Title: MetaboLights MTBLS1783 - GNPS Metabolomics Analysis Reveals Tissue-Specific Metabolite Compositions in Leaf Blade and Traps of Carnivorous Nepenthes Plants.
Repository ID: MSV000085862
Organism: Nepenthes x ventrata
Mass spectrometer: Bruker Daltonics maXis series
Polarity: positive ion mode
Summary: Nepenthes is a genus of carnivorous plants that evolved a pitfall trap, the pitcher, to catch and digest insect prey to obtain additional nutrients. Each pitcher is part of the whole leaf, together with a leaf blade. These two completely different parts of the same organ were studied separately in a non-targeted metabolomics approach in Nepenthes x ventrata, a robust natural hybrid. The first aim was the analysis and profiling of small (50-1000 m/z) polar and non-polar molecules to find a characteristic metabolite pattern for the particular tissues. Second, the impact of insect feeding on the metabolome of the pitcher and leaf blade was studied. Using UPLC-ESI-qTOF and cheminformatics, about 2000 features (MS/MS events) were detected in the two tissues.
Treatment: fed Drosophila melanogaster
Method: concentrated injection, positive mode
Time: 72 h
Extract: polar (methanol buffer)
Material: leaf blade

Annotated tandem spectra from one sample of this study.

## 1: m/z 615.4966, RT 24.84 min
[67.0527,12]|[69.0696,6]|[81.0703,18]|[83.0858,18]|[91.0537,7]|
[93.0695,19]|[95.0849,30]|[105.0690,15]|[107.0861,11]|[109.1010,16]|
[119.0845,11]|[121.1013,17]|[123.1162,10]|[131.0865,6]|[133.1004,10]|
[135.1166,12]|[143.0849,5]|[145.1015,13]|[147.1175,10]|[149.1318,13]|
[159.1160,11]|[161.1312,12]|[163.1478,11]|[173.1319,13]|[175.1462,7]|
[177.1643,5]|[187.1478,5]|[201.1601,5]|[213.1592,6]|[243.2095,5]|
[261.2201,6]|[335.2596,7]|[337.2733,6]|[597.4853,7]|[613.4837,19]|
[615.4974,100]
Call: Likely formula C39H66O5 ([M+H]+, ion C39H67O5+). Likely class: Glycerolipids.

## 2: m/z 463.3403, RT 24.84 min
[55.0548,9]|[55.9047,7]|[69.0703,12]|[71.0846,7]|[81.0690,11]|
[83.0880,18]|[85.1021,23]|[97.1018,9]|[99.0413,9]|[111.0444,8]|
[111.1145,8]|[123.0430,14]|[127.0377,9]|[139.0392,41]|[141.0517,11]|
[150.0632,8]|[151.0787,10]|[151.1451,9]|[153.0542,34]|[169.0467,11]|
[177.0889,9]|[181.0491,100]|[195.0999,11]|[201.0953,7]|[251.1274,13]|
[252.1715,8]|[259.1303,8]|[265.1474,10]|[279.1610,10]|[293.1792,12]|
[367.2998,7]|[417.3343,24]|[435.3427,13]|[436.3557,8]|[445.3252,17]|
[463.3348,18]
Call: Main product ions: 181.0491 C9H9O4+, 153.0542 C8H9O3+, 139.0392 C7H7O3+. The ion is C28H47O5+.

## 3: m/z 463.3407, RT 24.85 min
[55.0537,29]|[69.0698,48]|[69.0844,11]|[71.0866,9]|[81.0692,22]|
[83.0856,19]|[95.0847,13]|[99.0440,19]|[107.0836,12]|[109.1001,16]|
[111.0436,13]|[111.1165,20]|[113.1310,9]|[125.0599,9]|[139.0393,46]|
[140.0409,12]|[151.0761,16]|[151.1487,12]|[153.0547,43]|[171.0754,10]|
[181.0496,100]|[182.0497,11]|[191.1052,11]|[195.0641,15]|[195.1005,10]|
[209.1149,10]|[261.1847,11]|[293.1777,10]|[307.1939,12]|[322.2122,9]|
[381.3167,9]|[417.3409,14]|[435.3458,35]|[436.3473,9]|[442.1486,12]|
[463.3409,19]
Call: Fragment formulas: 435.3458 C27H47O4+, 181.0496 C9H9O4+, 153.0547 C8H9O3+, 139.0393 C7H7O3+, 69.0698 C5H9+, 55.0537 C4H7+. The ion is C28H47O5+.

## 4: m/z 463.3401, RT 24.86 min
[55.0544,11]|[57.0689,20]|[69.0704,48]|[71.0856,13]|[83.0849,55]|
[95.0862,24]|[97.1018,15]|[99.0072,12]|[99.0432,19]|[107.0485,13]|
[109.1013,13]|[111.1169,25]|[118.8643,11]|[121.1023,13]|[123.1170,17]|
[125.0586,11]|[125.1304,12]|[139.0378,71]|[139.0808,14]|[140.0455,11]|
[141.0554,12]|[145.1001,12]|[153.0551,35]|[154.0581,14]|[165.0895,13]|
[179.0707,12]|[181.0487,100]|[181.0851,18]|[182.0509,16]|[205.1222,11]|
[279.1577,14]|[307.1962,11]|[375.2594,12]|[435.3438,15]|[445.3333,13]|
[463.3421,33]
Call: Assigned ions: 181.0487 C9H9O4+, 153.0551 C8H9O3+, 139.0378 C7H7O3+, 111.1169 C8H15+, 83.0849 C6H11+, 69.0704 C5H9+. The ion is C28H47O5+.

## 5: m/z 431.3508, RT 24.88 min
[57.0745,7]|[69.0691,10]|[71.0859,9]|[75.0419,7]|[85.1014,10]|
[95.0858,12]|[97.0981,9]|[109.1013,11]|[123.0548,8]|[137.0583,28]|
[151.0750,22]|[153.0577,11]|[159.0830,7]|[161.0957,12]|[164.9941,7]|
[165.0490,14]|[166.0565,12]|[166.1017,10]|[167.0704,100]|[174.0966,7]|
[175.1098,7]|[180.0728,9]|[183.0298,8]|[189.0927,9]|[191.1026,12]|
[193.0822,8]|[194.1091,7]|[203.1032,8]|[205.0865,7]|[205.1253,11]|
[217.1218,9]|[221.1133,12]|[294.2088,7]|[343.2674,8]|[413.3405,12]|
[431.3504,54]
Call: The ion is C28H47O3+.

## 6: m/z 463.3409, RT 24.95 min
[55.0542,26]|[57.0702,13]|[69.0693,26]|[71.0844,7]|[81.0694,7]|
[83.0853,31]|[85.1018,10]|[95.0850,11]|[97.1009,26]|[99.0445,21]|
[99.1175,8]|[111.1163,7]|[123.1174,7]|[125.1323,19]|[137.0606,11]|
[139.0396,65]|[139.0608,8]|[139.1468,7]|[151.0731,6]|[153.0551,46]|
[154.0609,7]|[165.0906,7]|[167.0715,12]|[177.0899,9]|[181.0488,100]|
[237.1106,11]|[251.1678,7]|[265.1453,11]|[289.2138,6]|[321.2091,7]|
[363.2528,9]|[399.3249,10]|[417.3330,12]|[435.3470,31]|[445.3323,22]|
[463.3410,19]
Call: Main product ions: 435.3470 C27H47O4+, 181.0488 C9H9O4+, 153.0551 C8H9O3+, 139.0396 C7H7O3+, 83.0853 C6H11+, 55.0542 C4H7+. The ion is C28H47O5+.

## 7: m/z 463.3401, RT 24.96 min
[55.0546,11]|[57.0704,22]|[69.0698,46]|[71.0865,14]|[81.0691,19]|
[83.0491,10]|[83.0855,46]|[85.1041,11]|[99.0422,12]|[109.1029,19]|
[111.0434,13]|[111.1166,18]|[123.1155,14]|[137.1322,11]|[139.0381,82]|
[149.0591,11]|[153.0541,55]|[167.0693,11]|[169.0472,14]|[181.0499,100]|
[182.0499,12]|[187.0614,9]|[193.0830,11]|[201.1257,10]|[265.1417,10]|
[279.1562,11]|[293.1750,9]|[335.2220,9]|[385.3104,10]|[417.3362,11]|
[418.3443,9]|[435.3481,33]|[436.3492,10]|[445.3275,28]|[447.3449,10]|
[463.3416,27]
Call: Fragments: 181.0499 C9H9O4+, 153.0541 C8H9O3+, 139.0381 C7H7O3+, 83.0855 C6H11+, 69.0698 C5H9+, 57.0704 C4H9+. The ion is C28H47O5+.

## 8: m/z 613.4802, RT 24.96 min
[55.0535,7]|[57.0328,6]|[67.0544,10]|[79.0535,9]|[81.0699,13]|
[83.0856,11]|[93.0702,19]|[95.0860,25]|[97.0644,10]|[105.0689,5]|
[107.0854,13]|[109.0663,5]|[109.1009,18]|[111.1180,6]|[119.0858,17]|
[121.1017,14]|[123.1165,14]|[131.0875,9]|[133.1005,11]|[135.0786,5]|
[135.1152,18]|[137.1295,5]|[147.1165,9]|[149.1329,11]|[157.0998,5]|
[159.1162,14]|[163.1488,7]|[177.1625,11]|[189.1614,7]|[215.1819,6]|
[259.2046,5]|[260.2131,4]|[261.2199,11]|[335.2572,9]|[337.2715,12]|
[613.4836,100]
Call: Assigned ions: 95.0860 C7H11+, 93.0702 C7H9+. Likely formula C39H64O5 ([M+H]+, ion C39H65O5+). Likely class: Glycerolipids.

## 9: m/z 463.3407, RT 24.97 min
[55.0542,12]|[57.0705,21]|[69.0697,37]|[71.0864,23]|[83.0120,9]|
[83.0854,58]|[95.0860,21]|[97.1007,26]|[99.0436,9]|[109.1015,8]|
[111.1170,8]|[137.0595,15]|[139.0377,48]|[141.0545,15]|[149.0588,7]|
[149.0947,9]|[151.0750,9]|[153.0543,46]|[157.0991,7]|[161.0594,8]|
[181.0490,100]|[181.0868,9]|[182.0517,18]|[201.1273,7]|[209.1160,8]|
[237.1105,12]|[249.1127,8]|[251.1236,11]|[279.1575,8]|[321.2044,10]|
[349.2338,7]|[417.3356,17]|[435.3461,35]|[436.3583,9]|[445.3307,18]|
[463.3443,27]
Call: Peaks explained: 181.0490 C9H9O4+, 83.0854 C6H11+. The ion is C28H47O5+.

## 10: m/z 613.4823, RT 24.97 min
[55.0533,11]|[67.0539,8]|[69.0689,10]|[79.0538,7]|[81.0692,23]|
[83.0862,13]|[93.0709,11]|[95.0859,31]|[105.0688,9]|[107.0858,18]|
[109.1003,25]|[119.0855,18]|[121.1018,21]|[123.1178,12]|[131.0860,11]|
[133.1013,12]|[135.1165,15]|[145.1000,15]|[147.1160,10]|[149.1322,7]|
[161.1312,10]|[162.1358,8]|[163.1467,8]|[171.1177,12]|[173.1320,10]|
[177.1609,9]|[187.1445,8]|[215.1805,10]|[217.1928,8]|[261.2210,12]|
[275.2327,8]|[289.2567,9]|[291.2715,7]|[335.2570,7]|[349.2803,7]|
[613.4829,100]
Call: Main product ions: 121.1018 C9H13+, 109.1003 C8H13+, 95.0859 C7H11+, 81.0692 C6H9+. Likely formula C39H64O5 ([M+H]+, ion C39H65O5+). Likely class: Glycerolipids.

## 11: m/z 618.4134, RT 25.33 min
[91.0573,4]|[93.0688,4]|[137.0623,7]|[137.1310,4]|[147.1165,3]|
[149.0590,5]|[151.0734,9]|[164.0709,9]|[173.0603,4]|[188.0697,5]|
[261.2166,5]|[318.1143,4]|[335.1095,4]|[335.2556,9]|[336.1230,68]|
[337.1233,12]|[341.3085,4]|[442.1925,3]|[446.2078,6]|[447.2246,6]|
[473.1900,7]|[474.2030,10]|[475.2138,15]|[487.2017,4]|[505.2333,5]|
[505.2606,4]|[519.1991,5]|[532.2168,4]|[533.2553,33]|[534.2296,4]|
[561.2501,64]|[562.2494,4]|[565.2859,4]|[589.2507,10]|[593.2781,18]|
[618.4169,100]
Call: No annotation.

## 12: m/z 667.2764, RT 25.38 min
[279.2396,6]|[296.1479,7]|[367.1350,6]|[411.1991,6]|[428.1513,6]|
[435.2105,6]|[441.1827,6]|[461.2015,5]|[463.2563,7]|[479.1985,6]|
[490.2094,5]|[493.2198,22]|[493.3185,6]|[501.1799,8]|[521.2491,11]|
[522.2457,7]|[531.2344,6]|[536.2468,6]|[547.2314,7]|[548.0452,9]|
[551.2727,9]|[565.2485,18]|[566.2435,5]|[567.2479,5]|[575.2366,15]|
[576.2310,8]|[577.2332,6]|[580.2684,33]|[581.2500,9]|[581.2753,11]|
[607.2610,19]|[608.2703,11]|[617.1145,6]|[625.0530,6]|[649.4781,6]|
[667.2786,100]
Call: No confident match or formula.
